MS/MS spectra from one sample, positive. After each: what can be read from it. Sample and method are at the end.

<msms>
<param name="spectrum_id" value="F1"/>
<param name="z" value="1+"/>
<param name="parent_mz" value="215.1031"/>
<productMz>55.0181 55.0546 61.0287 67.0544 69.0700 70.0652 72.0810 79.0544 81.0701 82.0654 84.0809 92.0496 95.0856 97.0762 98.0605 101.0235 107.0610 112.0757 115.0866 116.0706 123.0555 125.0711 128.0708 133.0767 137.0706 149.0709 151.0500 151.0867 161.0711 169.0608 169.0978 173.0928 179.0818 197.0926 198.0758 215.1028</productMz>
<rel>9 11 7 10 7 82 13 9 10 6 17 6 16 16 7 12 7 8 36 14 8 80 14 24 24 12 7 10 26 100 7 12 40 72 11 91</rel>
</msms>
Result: Ion formula C9H15N2O4+; adduct and structure open. RT 1.2 min.
Annotated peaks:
  55.0181 C3H3O+ loss of C6H12N2O3
  55.0546 C4H7+ loss of C5H8N2O4
  61.0287 C2H5O2+ loss of C7H10N2O2
  67.0544 C5H7+ loss of C4H8N2O4
  69.0700 C5H9+ loss of C4H6N2O4
  70.0652 C4H8N+ loss of C5H7NO4
  72.0810 C4H10N+ loss of C5H5NO4
  79.0544 C6H7+ loss of C3H8N2O4
  81.0701 C6H9+ loss of C3H6N2O4
  82.0654 C5H8N+ loss of C4H7NO4
  84.0809 C5H10N+ loss of C4H5NO4
  92.0496 C6H6N+ loss of C3H9NO4
  95.0856 C7H11+ loss of C2H4N2O4
  97.0762 C5H9N2+ loss of C4H6O4
  98.0605 C5H8NO+ loss of C4H7NO3
  101.0235 C4H5O3+ loss of C5H10N2O
  107.0610 C6H7N2+ loss of C3H8O4
  112.0757 C6H10NO+ loss of C3H5NO3
  115.0866 C5H11N2O+ loss of C4H4O3
  116.0706 C5H10NO2+ loss of C4H5NO2
  123.0555 C6H7N2O+ loss of C3H8O3
  125.0711 C6H9N2O+ loss of C3H6O3
  128.0708 C6H10NO2+ loss of C3H5NO2
  133.0767 C8H9N2+ loss of CH6O4
  137.0706 C7H9N2O+ loss of C2H6O3
  149.0709 C8H9N2O+ loss of CH6O3
  151.0500 C7H7N2O2+ loss of C2H8O2
  151.0867 C8H11N2O+ loss of CH2O2 + H2O
  161.0711 C9H9N2O+ loss of 3 H2O
  169.0608 C7H9N2O3+ loss of C2H6O
  169.0978 C8H13N2O2+ loss of CH2O2
  173.0928 C7H13N2O3+ loss of C2H2O
  179.0818 C9H11N2O2+ loss of 2 H2O
  197.0926 C9H13N2O3+ loss of H2O
  198.0758 C9H12NO4+ loss of NH3
  215.1028 C9H15N2O4+ precursor
Candidates, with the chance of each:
  4-oxo-4-[(2-oxopiperidin-3-yl)amino]butanoic acid, O=C(O)CCC(=O)NC1CCCNC1=O as [M+H]+ 0.20
  N2-Succinyl-ornithine, NCCCC(NC(=O)CCC(=O)O)C(=O)O as [M+H-H2O]+ 0.04
  5-amino-2-[[(E)-4-oxobut-2-enoyl]amino]pentanoic acid, NCCCC(NC(=O)C=CC=O)C(=O)O as [M+H]+ 0.03
  other 0.73

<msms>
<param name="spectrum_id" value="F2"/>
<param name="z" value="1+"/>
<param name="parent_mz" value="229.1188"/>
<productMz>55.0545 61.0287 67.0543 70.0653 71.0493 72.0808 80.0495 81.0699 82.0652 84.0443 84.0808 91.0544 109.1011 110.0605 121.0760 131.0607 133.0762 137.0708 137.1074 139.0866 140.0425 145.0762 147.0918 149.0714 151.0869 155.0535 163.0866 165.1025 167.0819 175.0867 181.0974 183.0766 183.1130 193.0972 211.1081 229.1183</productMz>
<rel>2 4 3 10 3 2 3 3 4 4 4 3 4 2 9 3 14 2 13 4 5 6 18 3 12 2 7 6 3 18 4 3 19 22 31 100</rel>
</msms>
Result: Likely formula C10H16N2O4 ([M+H]+, ion C10H17N2O4+). Class: Diazines. RT 1.1 min.
Annotated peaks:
  55.0545 C4H7+ loss of C6H10N2O4
  61.0287 C2H5O2+ loss of C8H12N2O2
  67.0543 C5H7+ loss of C5H10N2O4
  70.0653 C4H8N+ loss of C6H9NO4
  71.0493 C4H7O+ loss of C6H10N2O3
  72.0808 C4H10N+ loss of C6H7NO4
  80.0495 C5H6N+ loss of C5H11NO4
  81.0699 C6H9+ loss of C4H8N2O4
  82.0652 C5H8N+ loss of C5H9NO4
  84.0443 C4H6NO+ loss of C6H11NO3
  84.0808 C5H10N+ loss of C5H7NO4
  91.0544 C7H7+ loss of C3H10N2O4
  109.1011 C8H13+ loss of C2H4N2O4
  110.0605 C6H8NO+ loss of C4H9NO3
  121.0760 C7H9N2+ loss of C3H8O4
  131.0607 C8H7N2+ loss of C2H10O4
  133.0762 C8H9N2+ loss of C2H8O4
  137.0708 C7H9N2O+ loss of C3H8O3
  137.1074 C8H13N2+ loss of C2H4O4
  139.0866 C7H11N2O+ loss of C3H6O3
  145.0762 C9H9N2+ loss of CH8O4
  147.0918 C9H11N2+ loss of CH6O4
  149.0714 C8H9N2O+ loss of C2H8O3
  151.0869 C8H11N2O+ loss of C2H6O3
  163.0866 C9H11N2O+ loss of CH6O3
  165.1025 C9H13N2O+ loss of CH2O2 + H2O
  167.0819 C8H11N2O2+ loss of C2H6O2
  175.0867 C10H11N2O+ loss of 3 H2O
  181.0974 C9H13N2O2+ loss of CH4O2
  183.0766 C8H11N2O3+ loss of C2H6O
  183.1130 C9H15N2O2+ loss of CH2O2
  193.0972 C10H13N2O2+ loss of 2 H2O
  211.1081 C10H15N2O3+ loss of H2O
  229.1183 C10H17N2O4+ precursor
Candidates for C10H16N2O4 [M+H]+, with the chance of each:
  1-(5,6-dimethylpyrazin-2-yl)butane-1,2,3,4-tetrol, Cc1ncc(C(O)C(O)C(O)CO)nc1C 0.07
  OCC(O)Cc1cnc(CC(O)CO)cn1 (in silico) 0.03
  other 0.90

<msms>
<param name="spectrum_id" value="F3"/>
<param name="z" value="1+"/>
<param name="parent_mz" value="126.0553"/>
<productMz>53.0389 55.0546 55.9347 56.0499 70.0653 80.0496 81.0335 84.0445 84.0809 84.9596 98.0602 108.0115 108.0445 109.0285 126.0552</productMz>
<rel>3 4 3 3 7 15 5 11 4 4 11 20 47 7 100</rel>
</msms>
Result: Likely formula C6H7NO2 ([M+H]+, ion C6H8NO2+). RT 1.2 min.
Annotated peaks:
  53.0389 C4H5+ loss of C2H3NO2
  55.0546 C4H7+ loss of C2HNO2
  56.0499 C3H6N+ loss of C3H2O2
  70.0653 C4H8N+ loss of C2O2
  80.0496 C5H6N+ loss of CH2O2
  81.0335 C5H5O+ loss of CH3NO
  84.0445 C4H6NO+ loss of C2H2O
  98.0602 C5H8NO+ loss of CO
  108.0445 C6H6NO+ loss of H2O
  109.0285 C6H5O2+ loss of NH3
  126.0552 C6H8NO2+ precursor
Candidates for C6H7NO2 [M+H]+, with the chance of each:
  4-Aminocatechol, Nc1ccc(O)c(O)c1 0.07
  3-aminobenzene-1,2-diol, Nc1cccc(O)c1O 0.03
  4-aminobenzene-1,3-diol, Nc1ccc(O)cc1O 0.03
  other 0.87

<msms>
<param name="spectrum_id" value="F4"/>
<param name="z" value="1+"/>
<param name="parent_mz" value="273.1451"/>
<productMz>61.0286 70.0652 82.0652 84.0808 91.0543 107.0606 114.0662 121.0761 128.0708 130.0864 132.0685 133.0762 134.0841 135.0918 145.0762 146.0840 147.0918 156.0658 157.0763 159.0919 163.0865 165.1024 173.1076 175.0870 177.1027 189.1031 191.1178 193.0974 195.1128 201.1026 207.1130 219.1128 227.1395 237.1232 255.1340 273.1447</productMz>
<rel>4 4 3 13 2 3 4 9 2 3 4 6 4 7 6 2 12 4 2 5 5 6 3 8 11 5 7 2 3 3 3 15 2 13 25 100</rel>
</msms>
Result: Likely formula C12H20N2O5 ([M+H]+, ion C12H21N2O5+). Class: Diazines. RT 1.1 min.
Annotated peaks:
  61.0286 C2H5O2+
  70.0652 C4H8N+
  82.0652 C5H8N+ loss of C7H13NO5
  84.0808 C5H10N+ loss of C7H11NO5
  91.0543 C7H7+ loss of C5H14N2O5
  107.0606 C6H7N2+ loss of C6H14O5
  121.0761 C7H9N2+ loss of C5H12O5
  128.0708 C6H10NO2+ loss of C6H11NO3
  130.0864 C6H12NO2+ loss of C6H9NO3
  132.0685 C8H8N2+•
  133.0762 C8H9N2+ loss of C4H12O5
  134.0841 C8H10N2+•
  135.0918 C8H11N2+ loss of C4H10O5
  145.0762 C9H9N2+ loss of C3H12O5
  147.0918 C9H11N2+ loss of C3H10O5
  156.0658 C7H10NO3+ loss of C5H11NO2
  157.0763 C10H9N2+ loss of C2H12O5
  159.0919 C10H11N2+ loss of C2H10O5
  163.0865 C9H11N2O+ loss of C3H10O4
  165.1024 C9H13N2O+ loss of C3H8O4
  173.1076 C11H13N2+ loss of CH8O5
  175.0870 C10H11N2O+ loss of C2H10O4
  177.1027 C10H13N2O+ loss of C2H8O4
  189.1031 C11H13N2O+ loss of CH8O4
  191.1178 C11H15N2O+ loss of CH6O4
  193.0974 C10H13N2O2+ loss of C2H8O3
  195.1128 C10H15N2O2+ loss of C2H6O3
  201.1026 C12H13N2O+ loss of H8O4
  207.1130 C11H15N2O2+ loss of CH6O3
  219.1128 C12H15N2O2+ loss of 3 H2O
  227.1395 C11H19N2O3+ loss of CH2O2
  237.1232 C12H17N2O3+ loss of 2 H2O
  255.1340 C12H19N2O4+ loss of H2O
  273.1447 C12H21N2O5+ precursor
Candidates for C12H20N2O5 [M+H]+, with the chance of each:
  4-[5-(3,4-dihydroxybutyl)pyrazin-2-yl]butane-1,2,3-triol, OCC(O)CCc1cnc(CC(O)C(O)CO)cn1 0.26
  other 0.74

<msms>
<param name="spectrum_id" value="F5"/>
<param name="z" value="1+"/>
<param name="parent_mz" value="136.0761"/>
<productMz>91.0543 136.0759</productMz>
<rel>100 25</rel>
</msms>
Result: Ion formula C8H10NO+; adduct and structure open. Class: Benzene and substituted derivatives. Possibly formed in the source. RT 1.1 min.
Annotated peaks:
  91.0543 C7H7+ loss of CH3NO
  136.0759 C8H10NO+ precursor

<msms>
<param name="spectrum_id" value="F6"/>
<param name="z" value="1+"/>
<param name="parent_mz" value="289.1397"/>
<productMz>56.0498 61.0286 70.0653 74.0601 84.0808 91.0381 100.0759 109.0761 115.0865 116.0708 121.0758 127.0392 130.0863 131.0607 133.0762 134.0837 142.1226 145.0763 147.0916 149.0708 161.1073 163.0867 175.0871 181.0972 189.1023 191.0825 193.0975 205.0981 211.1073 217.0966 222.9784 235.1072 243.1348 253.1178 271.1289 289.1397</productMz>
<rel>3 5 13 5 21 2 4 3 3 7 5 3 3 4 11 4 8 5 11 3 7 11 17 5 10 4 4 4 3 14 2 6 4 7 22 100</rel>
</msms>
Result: Likely formula C12H20N2O6 ([M+H]+, ion C12H21N2O6+). Class: Diazines. RT 1.1 min.
Annotated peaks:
  56.0498 C3H6N+
  61.0286 C2H5O2+
  70.0653 C4H8N+
  74.0601 C3H8NO+
  84.0808 C5H10N+
  91.0381 C3H7O3+ loss of C9H14N2O3
  100.0759 C5H10NO+ loss of C7H11NO5
  109.0761 C6H9N2+ loss of C6H12O6
  115.0865 C5H11N2O+ loss of C7H10O5
  116.0708 C5H10NO2+ loss of C7H11NO4
  121.0758 C7H9N2+ loss of C5H12O6
  127.0392 C6H7O3+ loss of C6H14N2O3
  130.0863 C6H12NO2+ loss of C6H9NO4
  131.0607 C8H7N2+ loss of C4H14O6
  133.0762 C8H9N2+ loss of C4H12O6
  134.0837 C8H10N2+•
  142.1226 C8H16NO+ loss of C4H5NO5
  145.0763 C9H9N2+ loss of C3H12O6
  147.0916 C9H11N2+ loss of C3H10O6
  149.0708 C8H9N2O+ loss of C4H12O5
  161.1073 C10H13N2+ loss of C2H8O6
  163.0867 C9H11N2O+ loss of C3H10O5
  175.0871 C10H11N2O+ loss of C2H10O5
  181.0972 C9H13N2O2+ loss of C3H8O4
  189.1023 C11H13N2O+ loss of CH8O5
  191.0825 C10H11N2O2+ loss of C2H10O4
  193.0975 C10H13N2O2+ loss of C2H8O4
  205.0981 C11H13N2O2+ loss of CH8O4
  211.1073 C10H15N2O3+ loss of C2H6O3
  217.0966 C12H13N2O2+ loss of H8O4
  235.1072 C12H15N2O3+ loss of 3 H2O
  243.1348 C11H19N2O4+ loss of CH2O2
  253.1178 C12H17N2O4+ loss of 2 H2O
  271.1289 C12H19N2O5+ loss of H2O
  289.1397 C12H21N2O6+ precursor

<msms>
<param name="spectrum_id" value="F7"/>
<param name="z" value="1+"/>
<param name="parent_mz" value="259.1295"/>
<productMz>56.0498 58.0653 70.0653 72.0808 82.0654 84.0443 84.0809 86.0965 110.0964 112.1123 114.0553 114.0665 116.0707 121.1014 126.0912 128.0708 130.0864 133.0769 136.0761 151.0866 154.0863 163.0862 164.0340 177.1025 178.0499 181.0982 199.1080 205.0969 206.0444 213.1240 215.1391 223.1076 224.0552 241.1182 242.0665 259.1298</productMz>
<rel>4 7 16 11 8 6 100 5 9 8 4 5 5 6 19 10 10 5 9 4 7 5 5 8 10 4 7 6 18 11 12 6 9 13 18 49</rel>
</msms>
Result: Likely formula C11H18N2O5 ([M+H]+, ion C11H19N2O5+). Class: Carboxylic acids and derivatives. RT 1.1 min.
Annotated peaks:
  56.0498 C3H6N+
  58.0653 C3H8N+
  70.0653 C4H8N+ loss of C7H11NO5
  72.0808 C4H10N+ loss of C7H9NO5
  82.0654 C5H8N+ loss of C6H11NO5
  84.0443 C4H6NO+ loss of C7H13NO4
  84.0809 C5H10N+ loss of C6H9NO5
  86.0965 C5H12N+ loss of C6H7NO5
  110.0964 C7H12N+ loss of C4H7NO5
  112.1123 C7H14N+ loss of C4H5NO5
  114.0553 C5H8NO2+ loss of C6H11NO3
  116.0707 C5H10NO2+ loss of C6H9NO3
  121.1014 C9H13+ loss of C2H6N2O5
  126.0912 C7H12NO+ loss of C4H7NO4
  128.0708 C6H10NO2+ loss of C5H9NO3
  130.0864 C6H12NO2+ loss of C5H7NO3
  133.0769 C8H9N2+ loss of C3H10O5
  136.0761 C8H10NO+ loss of C3H9NO4
  151.0866 C8H11N2O+ loss of C3H8O4
  154.0863 C8H12NO2+ loss of C3H7NO3
  163.0862 C9H11N2O+ loss of C2H8O4
  164.0340 C8H6NO3+ loss of C3H13NO2
  177.1025 C10H13N2O+ loss of CH6O4
  178.0499 C9H8NO3+ loss of C2H11NO2
  181.0982 C9H13N2O2+ loss of C2H6O3
  199.1080 C9H15N2O3+ loss of C2H4O2
  205.0969 C11H13N2O2+ loss of 3 H2O
  213.1240 C10H17N2O3+ loss of CH2O2
  215.1391 C10H19N2O3+ loss of CO2
  223.1076 C11H15N2O3+ loss of 2 H2O
  241.1182 C11H17N2O4+ loss of H2O
  259.1298 C11H19N2O5+ precursor

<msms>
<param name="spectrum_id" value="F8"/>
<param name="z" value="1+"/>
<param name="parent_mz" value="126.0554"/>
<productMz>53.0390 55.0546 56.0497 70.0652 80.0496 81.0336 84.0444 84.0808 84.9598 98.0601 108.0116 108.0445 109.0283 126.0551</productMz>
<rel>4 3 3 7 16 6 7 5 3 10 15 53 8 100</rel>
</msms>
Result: Ion formula C6H8NO2+; adduct and structure open. RT 1.2 min.
Annotated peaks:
  53.0390 C4H5+ loss of C2H3NO2
  55.0546 C4H7+ loss of C2HNO2
  56.0497 C3H6N+ loss of C3H2O2
  70.0652 C4H8N+ loss of C2O2
  80.0496 C5H6N+ loss of CH2O2
  81.0336 C5H5O+ loss of CH3NO
  84.0444 C4H6NO+ loss of C2H2O
  98.0601 C5H8NO+ loss of CO
  108.0445 C6H6NO+ loss of H2O
  109.0283 C6H5O2+ loss of NH3
  126.0551 C6H8NO2+ precursor

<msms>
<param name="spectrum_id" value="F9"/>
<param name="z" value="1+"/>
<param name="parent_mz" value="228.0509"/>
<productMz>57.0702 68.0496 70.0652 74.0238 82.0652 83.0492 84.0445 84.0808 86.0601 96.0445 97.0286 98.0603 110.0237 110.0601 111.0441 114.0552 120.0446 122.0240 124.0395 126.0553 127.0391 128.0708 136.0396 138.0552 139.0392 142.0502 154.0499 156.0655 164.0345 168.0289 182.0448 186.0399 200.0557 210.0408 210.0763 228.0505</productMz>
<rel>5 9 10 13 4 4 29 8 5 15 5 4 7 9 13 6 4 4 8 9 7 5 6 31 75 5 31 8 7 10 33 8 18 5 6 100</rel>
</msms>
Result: Ion formula C9H10NO6+; adduct and structure open. Class: Carboxylic acids and derivatives. RT 1.2 min.
Annotated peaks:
  68.0496 C4H6N+ loss of C5H4O6
  74.0238 C2H4NO2+ loss of C7H6O4
  82.0652 C5H8N+ loss of C4H2O6
  83.0492 C5H7O+ loss of C4H3NO5
  84.0445 C4H6NO+ loss of C5H4O5
  96.0445 C5H6NO+ loss of C4H4O5
  97.0286 C5H5O2+ loss of C4H5NO4
  98.0603 C5H8NO+ loss of C4H2O5
  110.0237 C5H4NO2+ loss of C4H6O4
  110.0601 C6H8NO+ loss of C3H2O5
  111.0441 C6H7O2+ loss of C3H3NO4
  114.0552 C5H8NO2+ loss of C4H2O4
  120.0446 C7H6NO+ loss of C2H4O5
  122.0240 C6H4NO2+ loss of C3H6O4
  124.0395 C6H6NO2+ loss of C3H4O4
  126.0553 C6H8NO2+ loss of C3H2O4
  127.0391 C6H7O3+ loss of C3H3NO3
  128.0708 C6H10NO2+ loss of C3O4
  136.0396 C7H6NO2+ loss of C2H4O4
  138.0552 C7H8NO2+ loss of C2H2O4
  139.0392 C7H7O3+ loss of C2H3NO3
  142.0502 C6H8NO3+ loss of C3H2O3
  154.0499 C7H8NO3+ loss of C2H2O3
  156.0655 C7H10NO3+ loss of C2O3
  164.0345 C8H6NO3+ loss of CH2O2 + H2O
  168.0289 C7H6NO4+ loss of C2H4O2
  182.0448 C8H8NO4+ loss of CH2O2
  186.0399 C7H8NO5+ loss of C2H2O
  200.0557 C8H10NO5+ loss of CO
  210.0408 C9H8NO5+ loss of H2O
  228.0505 C9H10NO6+ precursor

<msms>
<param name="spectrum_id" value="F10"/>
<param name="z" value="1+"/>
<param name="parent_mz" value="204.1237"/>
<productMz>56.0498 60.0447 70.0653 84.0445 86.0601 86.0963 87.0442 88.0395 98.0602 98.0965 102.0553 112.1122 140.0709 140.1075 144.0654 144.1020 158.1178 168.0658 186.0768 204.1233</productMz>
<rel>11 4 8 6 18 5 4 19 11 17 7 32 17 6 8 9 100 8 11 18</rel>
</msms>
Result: Ion formula C9H18NO4+; adduct and structure open. Class: Carboxylic acids and derivatives. RT 1.2 min.
Annotated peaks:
  56.0498 C3H6N+ loss of C6H12O4
  60.0447 C2H6NO+ loss of C7H12O3
  70.0653 C4H8N+ loss of C5H10O4
  84.0445 C4H6NO+ loss of C5H12O3
  86.0601 C4H8NO+ loss of C5H10O3
  86.0963 C5H12N+ loss of C4H6O4
  87.0442 C4H7O2+ loss of C5H11NO2
  88.0395 C3H6NO2+ loss of C6H12O2
  98.0602 C5H8NO+ loss of C4H10O3
  98.0965 C6H12N+ loss of C3H6O4
  102.0553 C4H8NO2+ loss of C5H10O2
  112.1122 C7H14N+ loss of C2H4O4
  140.0709 C7H10NO2+ loss of C2H8O2
  140.1075 C8H14NO+ loss of CH2O2 + H2O
  144.0654 C6H10NO3+ loss of C3H8O
  144.1020 C7H14NO2+ loss of C2H4O2
  158.1178 C8H16NO2+ loss of CH2O2
  204.1233 C9H18NO4+ precursor

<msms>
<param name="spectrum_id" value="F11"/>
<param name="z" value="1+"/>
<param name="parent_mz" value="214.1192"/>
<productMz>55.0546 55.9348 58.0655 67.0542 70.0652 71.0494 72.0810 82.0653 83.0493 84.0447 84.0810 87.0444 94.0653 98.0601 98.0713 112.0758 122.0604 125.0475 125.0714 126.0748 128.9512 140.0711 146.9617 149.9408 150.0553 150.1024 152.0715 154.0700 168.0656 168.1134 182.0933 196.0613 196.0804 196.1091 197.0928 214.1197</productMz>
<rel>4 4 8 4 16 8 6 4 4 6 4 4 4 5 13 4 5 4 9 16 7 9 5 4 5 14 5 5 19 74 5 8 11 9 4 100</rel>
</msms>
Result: Likely formula C9H15N3O3 ([M+H]+, ion C9H16N3O3+). Class: Carboxylic acids and derivatives. RT 1.1 min.
Annotated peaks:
  55.0546 C4H7+ loss of C5H9N3O3
  58.0655 C3H8N+ loss of C6H8N2O3
  67.0542 C5H7+ loss of C4H9N3O3
  70.0652 C4H8N+ loss of C5H8N2O3
  71.0494 C4H7O+ loss of C5H9N3O2
  72.0810 C4H10N+ loss of C5H6N2O3
  82.0653 C5H8N+ loss of C4H8N2O3
  83.0493 C5H7O+ loss of C4H9N3O2
  84.0447 C4H6NO+ loss of C5H10N2O2
  84.0810 C5H10N+ loss of C4H6N2O3
  87.0444 C4H7O2+ loss of C5H9N3O
  94.0653 C6H8N+ loss of C3H8N2O3
  98.0601 C5H8NO+ loss of C4H8N2O2
  98.0713 C4H8N3+ loss of C5H8O3
  112.0758 C6H10NO+ loss of C3H6N2O2
  122.0604 C7H8NO+ loss of C2H8N2O2
  125.0714 C6H9N2O+ loss of C3H7NO2
  140.0711 C7H10NO2+ loss of C2H6N2O
  150.0553 C8H8NO2+ loss of CH8N2O
  150.1024 C8H12N3+ loss of CH2O2 + H2O
  152.0715 C8H10NO2+ loss of CH6N2O
  168.0656 C8H10NO3+ loss of CH6N2
  168.1134 C8H14N3O+ loss of CH2O2
  182.0933 C8H12N3O2+ loss of CH4O
  196.1091 C9H14N3O2+ loss of H2O
  197.0928 C9H13N2O3+ loss of NH3
  214.1197 C9H16N3O3+ precursor

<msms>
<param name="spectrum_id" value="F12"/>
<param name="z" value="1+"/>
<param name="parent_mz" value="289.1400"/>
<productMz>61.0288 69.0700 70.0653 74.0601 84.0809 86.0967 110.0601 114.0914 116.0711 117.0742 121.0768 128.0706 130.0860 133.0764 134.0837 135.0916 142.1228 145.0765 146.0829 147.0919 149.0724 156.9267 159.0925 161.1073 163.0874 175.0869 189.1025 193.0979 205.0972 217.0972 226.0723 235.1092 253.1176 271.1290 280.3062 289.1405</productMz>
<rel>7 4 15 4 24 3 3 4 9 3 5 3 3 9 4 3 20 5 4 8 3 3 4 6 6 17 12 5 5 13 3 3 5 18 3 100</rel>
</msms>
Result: Likely formula C12H20N2O6 ([M+H]+, ion C12H21N2O6+). Class: Diazines. RT 1.2 min.
Annotated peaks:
  61.0288 C2H5O2+
  69.0700 C5H9+
  70.0653 C4H8N+
  74.0601 C3H8NO+
  84.0809 C5H10N+
  86.0967 C5H12N+
  110.0601 C6H8NO+ loss of C6H13NO5
  114.0914 C6H12NO+ loss of C6H9NO5
  116.0711 C5H10NO2+ loss of C7H11NO4
  121.0768 C7H9N2+ loss of C5H12O6
  128.0706 C6H10NO2+ loss of C6H11NO4
  130.0860 C6H12NO2+ loss of C6H9NO4
  133.0764 C8H9N2+ loss of C4H12O6
  134.0837 C8H10N2+•
  135.0916 C8H11N2+ loss of C4H10O6
  142.1228 C8H16NO+ loss of C4H5NO5
  145.0765 C9H9N2+ loss of C3H12O6
  147.0919 C9H11N2+ loss of C3H10O6
  159.0925 C10H11N2+ loss of C2H10O6
  161.1073 C10H13N2+ loss of C2H8O6
  163.0874 C9H11N2O+ loss of C3H10O5
  175.0869 C10H11N2O+ loss of C2H10O5
  189.1025 C11H13N2O+ loss of CH8O5
  193.0979 C10H13N2O2+ loss of C2H8O4
  205.0972 C11H13N2O2+ loss of CH8O4
  217.0972 C12H13N2O2+ loss of H8O4
  226.0723 C10H12NO5+ loss of C2H9NO
  235.1092 C12H15N2O3+ loss of 3 H2O
  253.1176 C12H17N2O4+ loss of 2 H2O
  271.1290 C12H19N2O5+ loss of H2O
  289.1405 C12H21N2O6+ precursor

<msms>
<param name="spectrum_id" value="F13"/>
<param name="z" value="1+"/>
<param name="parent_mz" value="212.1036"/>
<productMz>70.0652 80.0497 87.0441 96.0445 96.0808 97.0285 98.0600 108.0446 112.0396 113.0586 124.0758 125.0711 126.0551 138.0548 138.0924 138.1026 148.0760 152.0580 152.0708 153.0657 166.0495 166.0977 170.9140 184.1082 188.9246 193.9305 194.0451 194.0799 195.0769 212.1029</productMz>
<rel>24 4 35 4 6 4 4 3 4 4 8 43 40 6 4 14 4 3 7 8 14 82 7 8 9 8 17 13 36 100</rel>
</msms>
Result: Ion formula C9H14N3O3+; adduct and structure open. RT 1.1 min.
Annotated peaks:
  70.0652 C4H8N+ loss of C5H6N2O3
  80.0497 C5H6N+ loss of C4H8N2O3
  87.0441 C4H7O2+ loss of C5H7N3O
  96.0445 C5H6NO+ loss of C4H8N2O2
  96.0808 C6H10N+ loss of C3H4N2O3
  97.0285 C5H5O2+ loss of C4H9N3O
  98.0600 C5H8NO+ loss of C4H6N2O2
  108.0446 C6H6NO+ loss of C3H8N2O2
  112.0396 C5H6NO2+ loss of C4H8N2O
  124.0758 C7H10NO+ loss of C2H4N2O2
  125.0711 C6H9N2O+ loss of C3H5NO2
  126.0551 C6H8NO2+ loss of C3H6N2O
  138.0548 C7H8NO2+ loss of C2H6N2O
  138.0924 C8H12NO+ loss of CH2N2O2
  138.1026 C7H12N3+ loss of C2H2O3
  152.0708 C8H10NO2+ loss of CH4N2O
  153.0657 C7H9N2O2+ loss of C2H5NO
  166.0495 C8H8NO3+ loss of CH6N2
  166.0977 C8H12N3O+ loss of CH2O2
  184.1082 C8H14N3O2+ loss of CO
  195.0769 C9H11N2O3+ loss of NH3
  212.1029 C9H14N3O3+ precursor

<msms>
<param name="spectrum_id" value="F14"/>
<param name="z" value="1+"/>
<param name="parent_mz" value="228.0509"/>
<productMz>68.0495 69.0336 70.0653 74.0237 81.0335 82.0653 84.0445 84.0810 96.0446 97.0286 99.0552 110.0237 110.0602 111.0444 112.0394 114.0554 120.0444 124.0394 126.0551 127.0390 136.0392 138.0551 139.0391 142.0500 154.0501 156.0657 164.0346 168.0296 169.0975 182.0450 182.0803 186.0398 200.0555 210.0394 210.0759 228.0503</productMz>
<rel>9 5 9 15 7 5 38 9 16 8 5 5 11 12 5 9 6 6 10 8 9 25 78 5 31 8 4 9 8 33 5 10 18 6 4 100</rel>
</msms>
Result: Tentative composition C9H10NO6+. RT 1.2 min.
Annotated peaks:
  68.0495 C4H6N+ loss of C5H4O6
  69.0336 C4H5O+ loss of C5H5NO5
  74.0237 C2H4NO2+ loss of C7H6O4
  81.0335 C5H5O+ loss of C4H5NO5
  82.0653 C5H8N+ loss of C4H2O6
  84.0445 C4H6NO+ loss of C5H4O5
  96.0446 C5H6NO+ loss of C4H4O5
  97.0286 C5H5O2+ loss of C4H5NO4
  110.0237 C5H4NO2+ loss of C4H6O4
  110.0602 C6H8NO+ loss of C3H2O5
  111.0444 C6H7O2+ loss of C3H3NO4
  112.0394 C5H6NO2+ loss of C4H4O4
  114.0554 C5H8NO2+ loss of C4H2O4
  120.0444 C7H6NO+ loss of C2H4O5
  124.0394 C6H6NO2+ loss of C3H4O4
  126.0551 C6H8NO2+ loss of C3H2O4
  127.0390 C6H7O3+ loss of C3H3NO3
  136.0392 C7H6NO2+ loss of C2H4O4
  138.0551 C7H8NO2+ loss of C2H2O4
  139.0391 C7H7O3+ loss of C2H3NO3
  142.0500 C6H8NO3+ loss of C3H2O3
  154.0501 C7H8NO3+ loss of C2H2O3
  156.0657 C7H10NO3+ loss of C2O3
  164.0346 C8H6NO3+ loss of CH2O2 + H2O
  168.0296 C7H6NO4+ loss of C2H4O2
  182.0450 C8H8NO4+ loss of CH2O2
  186.0398 C7H8NO5+ loss of C2H2O
  200.0555 C8H10NO5+ loss of CO
  210.0394 C9H8NO5+ loss of H2O
  228.0503 C9H10NO6+ precursor

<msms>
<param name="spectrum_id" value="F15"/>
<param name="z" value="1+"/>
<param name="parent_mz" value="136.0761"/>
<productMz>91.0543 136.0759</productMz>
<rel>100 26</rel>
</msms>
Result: Ion formula C8H10NO+; adduct and structure open. Class: Benzene and substituted derivatives. Possibly formed in the source. RT 1.2 min.
Annotated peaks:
  91.0543 C7H7+ loss of CH3NO
  136.0759 C8H10NO+ precursor

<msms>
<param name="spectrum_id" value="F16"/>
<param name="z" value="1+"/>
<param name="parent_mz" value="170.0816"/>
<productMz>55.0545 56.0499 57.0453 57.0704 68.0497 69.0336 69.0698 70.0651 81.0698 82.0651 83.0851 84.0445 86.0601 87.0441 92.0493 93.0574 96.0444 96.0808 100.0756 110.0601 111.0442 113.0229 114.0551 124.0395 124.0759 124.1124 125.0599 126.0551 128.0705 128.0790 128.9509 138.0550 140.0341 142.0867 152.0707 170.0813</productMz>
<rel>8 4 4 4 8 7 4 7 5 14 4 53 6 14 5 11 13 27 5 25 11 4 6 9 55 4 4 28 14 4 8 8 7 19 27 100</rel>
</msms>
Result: Ion formula C8H12NO3+; adduct and structure open. RT 1.2 min.
Annotated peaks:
  55.0545 C4H7+ loss of C4H5NO3
  56.0499 C3H6N+ loss of C5H6O3
  57.0704 C4H9+ loss of C4H3NO3
  68.0497 C4H6N+ loss of C4H6O3
  69.0336 C4H5O+ loss of C4H7NO2
  69.0698 C5H9+ loss of C3H3NO3
  70.0651 C4H8N+ loss of C4H4O3
  81.0698 C6H9+ loss of C2H3NO3
  82.0651 C5H8N+ loss of C3H4O3
  83.0851 C6H11+ loss of C2HNO3
  84.0445 C4H6NO+ loss of C4H6O2
  86.0601 C4H8NO+ loss of C4H4O2
  87.0441 C4H7O2+ loss of C4H5NO
  92.0493 C6H6N+ loss of C2H6O3
  93.0574 C6H7N+•
  96.0444 C5H6NO+ loss of C3H6O2
  96.0808 C6H10N+ loss of C2H2O3
  100.0756 C5H10NO+ loss of C3H2O2
  110.0601 C6H8NO+ loss of C2H4O2
  111.0442 C6H7O2+ loss of C2H5NO
  113.0229 C5H5O3+ loss of C3H7N
  114.0551 C5H8NO2+ loss of C3H4O
  124.0395 C6H6NO2+ loss of C2H6O
  124.0759 C7H10NO+ loss of CH2O2
  125.0599 C7H9O2+ loss of CH3NO
  126.0551 C6H8NO2+ loss of C2H4O
  128.0705 C6H10NO2+ loss of C2H2O
  138.0550 C7H8NO2+ loss of CH4O
  140.0341 C6H6NO3+ loss of C2H6
  142.0867 C7H12NO2+ loss of CO
  152.0707 C8H10NO2+ loss of H2O
  170.0813 C8H12NO3+ precursor

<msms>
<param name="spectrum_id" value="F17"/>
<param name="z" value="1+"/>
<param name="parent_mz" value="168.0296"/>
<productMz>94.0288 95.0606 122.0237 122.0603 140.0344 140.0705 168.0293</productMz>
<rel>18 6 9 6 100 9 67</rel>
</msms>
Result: Likely formula C7H5NO4 ([M+H]+, ion C7H6NO4+). RT 1.2 min.
Annotated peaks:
  94.0288 C5H4NO+ loss of C2H2O3
  122.0237 C6H4NO2+ loss of CH2O2
  140.0344 C6H6NO3+ loss of CO
  168.0293 C7H6NO4+ precursor
Candidates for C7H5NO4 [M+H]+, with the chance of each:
  2,6-Pyridinedicarboxylic acid, O=C(O)c1cccc(C(=O)O)n1 0.14
  Lutidinic acid, O=C(O)c1ccnc(C(=O)O)c1 0.09
  Dinicotinic acid, O=C(O)c1cncc(C(=O)O)c1 0.04
  6-formyl-4-oxo-1H-pyridine-2-carboxylic acid, O=Cc1cc(=O)cc(C(=O)O)[nH]1 0.04
  other 0.69

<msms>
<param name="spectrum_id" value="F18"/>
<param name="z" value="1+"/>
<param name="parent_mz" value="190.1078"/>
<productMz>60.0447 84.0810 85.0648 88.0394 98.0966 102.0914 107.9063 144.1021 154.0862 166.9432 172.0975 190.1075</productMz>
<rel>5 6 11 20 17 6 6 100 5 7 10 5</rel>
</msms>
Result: Ion formula C8H16NO4+; adduct and structure open. RT 1.2 min.
Annotated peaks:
  60.0447 C2H6NO+ loss of C6H10O3
  84.0810 C5H10N+ loss of C3H6O4
  85.0648 C5H9O+ loss of C3H7NO3
  88.0394 C3H6NO2+ loss of C5H10O2
  98.0966 C6H12N+ loss of C2H4O4
  102.0914 C5H12NO+ loss of C3H4O3
  144.1021 C7H14NO2+ loss of CH2O2
  154.0862 C8H12NO2+ loss of 2 H2O
  172.0975 C8H14NO3+ loss of H2O
  190.1075 C8H16NO4+ precursor

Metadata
Species: Mus musculus
MS platform: Q Exactive
Strain: C57BL/6J
Material: feces
Method: Q Exactive
Data set: Hyperglycemic Gut Antibiotic Resilience
Tags: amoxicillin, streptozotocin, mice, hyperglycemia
